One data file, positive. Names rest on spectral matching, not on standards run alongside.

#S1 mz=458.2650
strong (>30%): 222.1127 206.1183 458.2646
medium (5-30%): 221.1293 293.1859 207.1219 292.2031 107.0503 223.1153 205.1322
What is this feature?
Likely formula C25H35N3O5 ([M+H]+, ion C25H36N3O5+). Confidence 0.95. Retention 2.9 min.
Peak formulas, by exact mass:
  107.0503 C7H7O+
  205.1322 C12H17N2O+
  206.1183 C12H16NO2+
  221.1293 C12H17N2O2+
  222.1127 C12H16NO3+
  293.1859 C16H25N2O3+ loss of C9H11NO2
  458.2646 C25H36N3O5+ precursor

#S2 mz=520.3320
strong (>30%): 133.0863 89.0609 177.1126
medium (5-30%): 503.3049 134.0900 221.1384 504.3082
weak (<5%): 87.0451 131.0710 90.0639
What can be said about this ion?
Level 2: undecaethylene glycol | C22H46O12 | [M+NH4]+ | OCCOCCOCCOCCOCCOCCOCCOCCOCCOCCOCCO Stereochemistry is not determined. Retention 3.2 min.
Peak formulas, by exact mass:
  87.0451 C4H7O2+
  89.0609 C4H9O2+ (piece *CCOCCO)
  131.0710 C6H11O3+
  133.0863 C6H13O3+ (piece *CCOCCOCCO)
  177.1126 C8H17O4+ (piece *CCOCCOCCOCCO)
  221.1384 C10H21O5+ (piece *CCOCCOCCOCCOCCO)
  503.3049 C22H47O12+ loss of NH3

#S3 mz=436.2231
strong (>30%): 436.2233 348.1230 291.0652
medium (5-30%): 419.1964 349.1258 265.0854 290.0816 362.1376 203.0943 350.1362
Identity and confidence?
Likely formula C25H29N3O4 ([M+H]+, ion C25H30N3O4+). Confidence 0.97. Retention 3.2 min.
Candidates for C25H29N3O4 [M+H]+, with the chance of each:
  Cadabicine, O=C1C=Cc2ccc(O)c(c2)Oc2ccc(cc2)C=CC(=O)NCCCNCCCCN1 0.28
  O=C1C=Cc2ccc(cc2)Oc2cc(ccc2O)C=CC(=O)NCCCNCCCCN1 (in silico) 0.08
  something else 0.64
Peak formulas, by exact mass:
  265.0854 C17H13O3+ loss of C8H17N3O
  290.0816 C18H12NO3+ loss of C7H18N2O
  291.0652 C18H11O4+ loss of C7H19N3
  348.1230 C21H18NO4+ loss of C4H12N2
  350.1362 C21H20NO4+ loss of C4H10N2
  362.1376 C22H20NO4+ loss of C3H10N2
  419.1964 C25H27N2O4+ loss of NH3
  436.2233 C25H30N3O4+ precursor

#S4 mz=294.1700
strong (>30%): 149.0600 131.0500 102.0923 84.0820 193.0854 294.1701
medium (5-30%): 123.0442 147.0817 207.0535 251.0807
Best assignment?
The ion is C16H24NO4+. Confidence 0.97. Retention 3.3 min.
Peak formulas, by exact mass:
  84.0820 C5H10N+
  102.0923 C5H12NO+ loss of C11H12O3
  123.0442 C7H7O2+ loss of C9H17NO2
  131.0500 C9H7O+ loss of C7H17NO3
  147.0817 C10H11O+ loss of C6H13NO3
  149.0600 C9H9O2+ loss of C7H15NO2
  193.0854 C11H13O3+ loss of C5H11NO
  294.1701 C16H24NO4+ precursor

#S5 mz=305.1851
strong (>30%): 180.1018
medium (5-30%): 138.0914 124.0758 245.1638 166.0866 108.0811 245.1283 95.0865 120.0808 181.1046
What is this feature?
The ion is C17H25N2O3+. Confidence 0.98. Retention 3.6 min.
Peak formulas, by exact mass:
  95.0865 C7H11+
  108.0811 C7H10N+ loss of C10H15NO3
  120.0808 C8H10N+ loss of C9H15NO3
  124.0758 C7H10NO+ loss of C10H15NO2
  138.0914 C8H12NO+ loss of C9H13NO2
  166.0866 C9H12NO2+ loss of C8H13NO
  180.1018 C10H14NO2+ loss of C7H11NO
  245.1283 C14H17N2O2+ loss of C3H8O
  245.1638 C15H21N2O+ loss of C2H4O2

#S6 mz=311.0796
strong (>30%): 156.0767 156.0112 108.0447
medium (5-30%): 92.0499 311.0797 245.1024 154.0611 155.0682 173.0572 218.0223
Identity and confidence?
The ion is C12H15N4O4S+. Confidence 1.00. Retention 3.8 min.
Peak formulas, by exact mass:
  92.0499 C6H6N+
  108.0447 C6H6NO+
  154.0611 C6H8N3O2+ loss of C6H7NO2S
  156.0112 C6H6NO2S+ loss of C6H9N3O2
  156.0767 C6H10N3O2+ loss of C6H5NO2S
  173.0572 C6H9N2O4+ loss of C6H6N2S
  245.1024 C12H13N4O2+ loss of H2O2S
  311.0797 C12H15N4O4S+ precursor

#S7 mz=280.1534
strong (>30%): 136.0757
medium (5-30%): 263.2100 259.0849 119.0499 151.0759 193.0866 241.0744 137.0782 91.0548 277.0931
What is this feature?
The ion is C15H22NO4+. Likely class: Carboxylic acids and derivatives. Confidence 0.97. Retention 4.0 min.
Peak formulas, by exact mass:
  91.0548 C7H7+ loss of C8H15NO4
  119.0499 C8H7O+ loss of C7H15NO3
  136.0757 C8H10NO+ loss of C7H12O3
  151.0759 C9H11O2+ loss of C6H11NO2
  193.0866 C11H13O3+ loss of C4H9NO

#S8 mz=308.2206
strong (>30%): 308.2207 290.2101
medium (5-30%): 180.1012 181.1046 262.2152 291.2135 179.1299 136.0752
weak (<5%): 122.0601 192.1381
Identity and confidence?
Likely formula C18H29NO3 ([M+H]+, ion C18H30NO3+). Confidence 0.98. Retention 4.2 min.
Peak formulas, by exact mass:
  122.0601 C7H8NO+ loss of C11H22O2
  136.0752 C8H10NO+ loss of C10H20O2
  180.1012 C10H14NO2+ loss of C8H16O
  192.1381 C12H18NO+ loss of C6H12O2
  262.2152 C17H28NO+ loss of CH2O2
  290.2101 C18H28NO2+ loss of H2O
  308.2207 C18H30NO3+ precursor

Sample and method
Source: Homo sapiens
Instrument: impact
This injection: material: Stool; method: C18 RP-UHPLC, positive mode, Bruker Maxis Impact
Data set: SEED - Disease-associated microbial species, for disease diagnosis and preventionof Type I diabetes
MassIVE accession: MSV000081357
